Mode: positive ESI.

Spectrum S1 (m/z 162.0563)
162.056 87 C9H8NO2+ (precursor)
145.050 4
144.046 67 C9H6NO+
134.061 3
117.054 3
116.050 100 C8H6N+
89.039 19 C7H5+
Assignment: Likely formula C9H7NO2 ([M+H]+, ion C9H8NO2+). Class: Quinolines and derivatives. (p = 0.99). Elutes at 160 s.

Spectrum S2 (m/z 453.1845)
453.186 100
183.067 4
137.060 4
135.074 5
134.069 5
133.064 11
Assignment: No confident match or formula. Elutes at 338 s.

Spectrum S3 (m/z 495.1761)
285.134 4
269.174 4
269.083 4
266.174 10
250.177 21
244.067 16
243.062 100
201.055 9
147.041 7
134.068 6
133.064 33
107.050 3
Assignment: Unknown. Elutes at 345 s.

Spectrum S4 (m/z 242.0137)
215.082 3
198.076 1
197.071 2
163.060 7
162.056 100 C9H8NO2+
162.007 2
161.048 38
144.045 16 C9H6NO+
133.053 5
116.049 8 C8H6N+
105.057 2
102.090 1
84.046 1
Assignment: Likely formula C9H7NO5S ([M+H]+, ion C9H8NO5S+). (p = 0.98). Elutes at 162 s.
Chance of each structure for C9H7NO5S [M+H]+: (2-oxo-1H-quinolin-8-yl) hydrogen sulfate, O=c1ccc2cccc(OS(=O)(=O)O)c2[nH]1, p=0.24; (8-hydroxyquinolin-5-yl) hydrogen sulfate, O=S(=O)(O)Oc1ccc(O)c2ncccc12, p=0.10; 2,8-Quinolinediol 2-sulfate, O=S(=O)(O)Oc1ccc2cccc(O)c2n1, p=0.03; other, p=0.63

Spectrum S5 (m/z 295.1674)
202.110 3
147.044 2
145.049 3
137.081 11
136.077 100 C8H10NO+
126.055 2
121.063 3
120.055 2
119.049 19 C8H7O+
118.064 1
91.055 15 C7H7+
86.097 3
84.081 2
Assignment: [M+H]+ of C15H22N2O4: H-Tyr-Leu-OH, CC(C)CC(NC(=O)C(N)Cc1ccc(O)cc1)C(=O)O, or an isomer much like it. Class: Carboxylic acids and derivatives. (p = 0.95). Elutes at 163 s.
Chance of each structure for C15H22N2O4 [M+H]+: H-Tyr-Leu-OH, CC(C)CC(NC(=O)C(N)Cc1ccc(O)cc1)C(=O)O, p=0.41; H-Tyr-Ile-OH, CCC(C)C(NC(=O)C(N)Cc1ccc(O)cc1)C(=O)O, p=0.09; other, p=0.50

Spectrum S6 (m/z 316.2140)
316.213 11 C16H30NO5+ (precursor)
184.172 3
180.096 4
149.062 6
128.108 11 C7H14NO+
124.126 3
123.118 40 C9H15+
121.100 3
115.040 16 C5H7O3+
110.072 3
103.094 6
102.092 100 C5H12NO+
84.081 6 C5H10N+
81.071 13 C6H9+
72.081 4
Assignment: Likely formula C16H29NO5 ([M+H]+, ion C16H30NO5+). Class: Fatty Acyls. (p = 0.90). Elutes at 168 s.
Chance of each structure for C16H29NO5 [M+H]+: COC(=O)CCC(=O)OCCN1C(C)(C)CC(O)CC1(C)C, p=0.11; CC1(C)CC(OC(=O)CCCC(=O)O)CC(C)(C)N1CCO (in silico), p=0.03; COC(=O)CCC(=O)OC1CC(C)(C)N(CCO)C(C)(C)C1 (in silico), p=0.03; other, p=0.83

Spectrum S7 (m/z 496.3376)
496.338 15 C24H51NO7P+ (precursor)
479.330 1
478.328 4
314.276 1
313.272 5 C19H37O3+
258.109 3
185.076 7
184.073 100 C5H15NO4P+
124.999 7 C2H6O4P+
105.109 1
104.106 24 C5H14NO+
86.096 6 C5H12N+
Assignment: [M+H]+ of LPC 16:0, C24H50NO7P (rule-based lipid annotation). Elutes at 397 s.

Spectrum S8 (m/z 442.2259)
285.133 6
263.148 8 C12H23O6+
245.135 17 C12H21O5+
228.131 5
227.127 47 C12H19O4+
210.118 8
209.116 53 C12H17O3+
192.110 6
191.106 22 C12H15O2+
185.117 10 C10H17O3+
182.125 10
181.122 100 C11H17O2+
171.100 6 C9H15O3+
169.085 10 C9H13O3+
167.106 11 C10H15O2+
164.114 10
163.110 49 C11H15O+
153.089 10 C9H13O2+
145.101 9 C11H13+
135.115 10 C10H15+
135.080 5 C9H11O+
122.106 5
121.100 14 C9H13+
119.084 6 C9H11+
116.069 6
113.061 4
110.070 5
107.085 9 C8H11+
Assignment: Likely formula C18H32O11 ([M+NH4]+, ion C18H36NO11+). (p = 0.97). Elutes at 190 s.

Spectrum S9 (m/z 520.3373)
520.337 17 C26H51NO7P+ (precursor)
503.331 1
502.328 3
337.271 4
258.109 3
186.077 1
185.075 7
184.073 100 C5H15NO4P+
124.999 7 C2H6O4P+
105.109 2
104.106 23 C5H14NO+
86.096 5 C5H12N+
Assignment: lysophosphatidylcholine; LPC 18:2; C26H50NO7P; [M+H]+. Elutes at 386 s.

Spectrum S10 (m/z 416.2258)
416.230 12 C20H34NO8+ (precursor)
268.138 10 C10H22NO7+
228.123 7 C11H18NO4+
216.121 11 C10H18NO4+
203.109 13
202.106 100 C9H16NO4+
165.050 5
162.082 5
145.049 43 C6H9O4+
136.075 8 C8H10NO+
129.098 6
123.116 18 C9H15+
107.050 5 C7H7O+
102.090 6 C5H12NO+
98.057 5
86.096 8 C5H12N+
84.079 9 C5H10N+
84.043 5 C4H6NO+
Assignment: Likely formula C20H33NO8 ([M+H]+, ion C20H34NO8+). (p = 0.90). Elutes at 193 s.
Chance of each structure for C20H33NO8 [M+H]+: COC(=O)CCC(=O)OC1CC(C)(C)N(CCOC(=O)CCC(=O)O)C(C)(C)C1 (in silico), p=0.21; other, p=0.79

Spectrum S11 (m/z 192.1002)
192.100 100 C11H14NO2+ (precursor)
181.073 3
174.088 3
164.062 1
151.093 3
150.090 48 C9H12NO+
149.082 26
148.075 1
146.059 3 C9H8NO+
135.046 3
134.058 25 C8H8NO+
132.081 2
130.059 1
128.047 1
122.055 1
120.078 1
108.079 13 C7H10N+
107.072 10
107.047 2 C7H7O+
106.063 8 C7H8N+
Assignment: The ion is C11H14NO2+. Class: Pyridines and derivatives. (p = 1.00). Elutes at 173 s.

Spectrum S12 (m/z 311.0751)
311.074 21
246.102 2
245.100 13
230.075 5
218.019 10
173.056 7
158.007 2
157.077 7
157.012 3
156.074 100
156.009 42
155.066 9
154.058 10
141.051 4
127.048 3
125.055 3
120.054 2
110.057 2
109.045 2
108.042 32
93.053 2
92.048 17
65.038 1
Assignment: No confident match or formula. Elutes at 240 s.

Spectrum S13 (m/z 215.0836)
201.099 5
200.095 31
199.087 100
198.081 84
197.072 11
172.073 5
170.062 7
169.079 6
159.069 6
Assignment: No annotation. Elutes at 169 s.

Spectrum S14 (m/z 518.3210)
518.327 19 C26H49NO7P+ (precursor)
501.316 4
311.261 5
258.111 4
185.072 4
184.072 100 C5H15NO4P+
125.000 13 C2H6O4P+
105.111 4
104.107 22 C5H14NO+
86.095 7 C5H12N+
Assignment: Fragments are those of a lysophosphatidylcholine. Mass fits LPC 18:3, C26H48NO7P, as [M+H]+. Elutes at 367 s.

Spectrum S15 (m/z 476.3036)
474.232 23
459.276 10 C20H43O11+
459.237 6
261.024 6
260.113 68 C11H18NO6+
242.134 11
240.134 14
229.154 6
217.127 9
216.123 100 C10H18NO4+
203.053 20 C8H11O6+
177.112 19 C8H17O4+
176.092 8 C7H14NO4+
159.065 22 C7H11O4+
159.026 9 C6H7O5+
134.087 6
133.085 59 C6H13O3+
132.099 6
129.102 28
123.115 15 C9H15+
116.070 16
102.091 10
99.044 8 C5H7O2+
89.059 48 C4H9O2+
86.097 10
84.080 14
84.045 6
70.065 10
Assignment: The ion is C20H46NO11+. (p = 0.93). Elutes at 199 s.

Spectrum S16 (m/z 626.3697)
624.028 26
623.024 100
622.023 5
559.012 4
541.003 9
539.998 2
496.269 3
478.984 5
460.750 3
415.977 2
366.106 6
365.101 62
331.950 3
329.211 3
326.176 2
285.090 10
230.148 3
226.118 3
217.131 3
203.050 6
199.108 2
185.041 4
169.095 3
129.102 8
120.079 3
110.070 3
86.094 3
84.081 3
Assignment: No confident match or formula. Elutes at 218 s.

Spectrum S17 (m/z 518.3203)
518.319 19 C24H50NNaO7P+ (precursor)
502.322 2
461.253 2
460.250 14
459.245 66 C21H41NaO7P+
337.271 2
315.282 3
314.277 22
313.273 98 C19H37O3+
258.109 2
257.248 7
240.098 6
239.237 4
185.075 5
184.073 65
164.991 5
147.985 2
146.981 100 C2H5NaO4P+
124.999 5
123.118 2 C9H15+
109.099 2
104.106 13 C5H14NO+
99.116 2
97.101 2 C7H13+
95.084 2
86.096 12 C5H12N+
85.102 3 C6H13+
71.087 2 C5H11+
Assignment: C24H50NO7P, [M+Na]+: LPC 16:0 or an isomer (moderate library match). Compound class: lysophosphatidylcholine. Elutes at 390 s.

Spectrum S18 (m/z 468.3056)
468.306 11 C22H47NO7P+ (precursor)
451.303 1
450.298 3
286.243 1
285.242 7 C17H33O3+
279.036 3
258.109 3
186.077 2
185.074 8
184.072 100 C5H15NO4P+
166.059 1
124.999 10 C2H6O4P+
105.110 2
104.106 27 C5H14NO+
86.096 9 C5H12N+
Assignment: Lipid: LPC 14:0 (C22H46NO7P, [M+H]+). Elutes at 362 s.

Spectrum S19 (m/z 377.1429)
377.143 28 C17H21N4O6+ (precursor)
359.132 5 C17H19N4O5+
244.088 16
244.051 2
243.085 100
216.076 11
200.081 7 C11H10N3O+
198.065 4 C11H8N3O+
190.098 2
173.089 2
172.087 17 C10H10N3+
145.073 2
Assignment: Putatively Riboflavin (C17H20N4O6, [M+H]+): C(O)(C(O)CO)C(O)Cn1c2nc(=O)[nH]c(=O)c-2nc2cc(C)c(C)cc21. Elutes at 181 s.

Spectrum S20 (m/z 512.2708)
512.272 42 C28H38N3O6+ (precursor)
510.303 3
509.284 4
362.203 2
337.227 7 C22H29N2O+
336.227 21 C18H30N3O3+
320.201 7
319.200 14 C18H27N2O3+
318.218 2
265.151 4
249.129 4
248.124 9
217.134 2
178.056 12
177.053 100 C10H9O3+
145.027 13 C9H5O2+
137.058 2
129.104 2
126.126 3
120.079 5
117.032 2
86.096 2
Assignment: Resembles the [M+H]+ spectrum of Di-feruloyl-spermidine (COc1cc(C=CC(=O)NCCCCNCCCNC(=O)C=Cc2ccc(O)c(OC)c2)ccc1O, m/z 498.2599); the precursor differs by +CH2. Ion C28H38N3O6+, neutral C28H37N3O6. Suggests one more CH2 (methylated form or homolog). The scaffold is a hypothesis. Elutes at 216 s.

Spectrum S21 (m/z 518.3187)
459.247 25 C21H41NaO7P+
313.272 21 C19H37O3+
258.109 5
185.075 5
184.072 100
146.980 19 C2H5NaO4P+
104.107 24 C5H14NO+
Assignment: The ion is C24H50NNaO7P+. (p = 1.00). Elutes at 392 s.

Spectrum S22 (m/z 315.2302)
315.232 16 C21H31O2+ (precursor)
297.222 10 C21H29O+
255.208 3 C19H27+
225.041 9
215.182 3
213.163 5 C16H21+
197.132 3 C15H17+
187.145 4
177.126 4 C12H17O+
173.132 9 C13H17+
163.148 3
163.112 5 C11H15O+
159.117 4 C12H15+
157.102 4 C12H13+
147.118 8 C11H15+
145.101 7 C11H13+
143.086 3
123.079 16 C8H11O+
121.102 4 C9H13+
119.084 6 C9H11+
109.064 100 C7H9O+
107.085 4 C8H11+
105.067 4
98.068 3
97.064 63 C6H9O+
95.085 6 C7H11+
85.064 3 C5H9O+
81.070 6 C6H9+
Assignment: Putatively progesterone (C21H30O2, [M+H]+): CC(=O)C1CCC2C3CCC4=CC(=O)CCC4(C)C3CCC12C Ambiguous: CC(=O)C1CCC2C3CC=C4CC(=O)CCC4(C)C3CCC12C fits too. Elutes at 375 s.

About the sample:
Source given for the study: food metagenome
Mass spectrometer: maXis
Study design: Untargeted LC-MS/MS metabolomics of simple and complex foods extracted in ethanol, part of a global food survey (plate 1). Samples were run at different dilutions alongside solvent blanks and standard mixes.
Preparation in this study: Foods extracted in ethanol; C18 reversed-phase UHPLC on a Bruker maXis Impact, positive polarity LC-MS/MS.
Extract: ethanol
Material: food
Method: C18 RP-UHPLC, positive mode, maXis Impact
Dose: 1x dilution
Project: FOOD Project - Plate 1
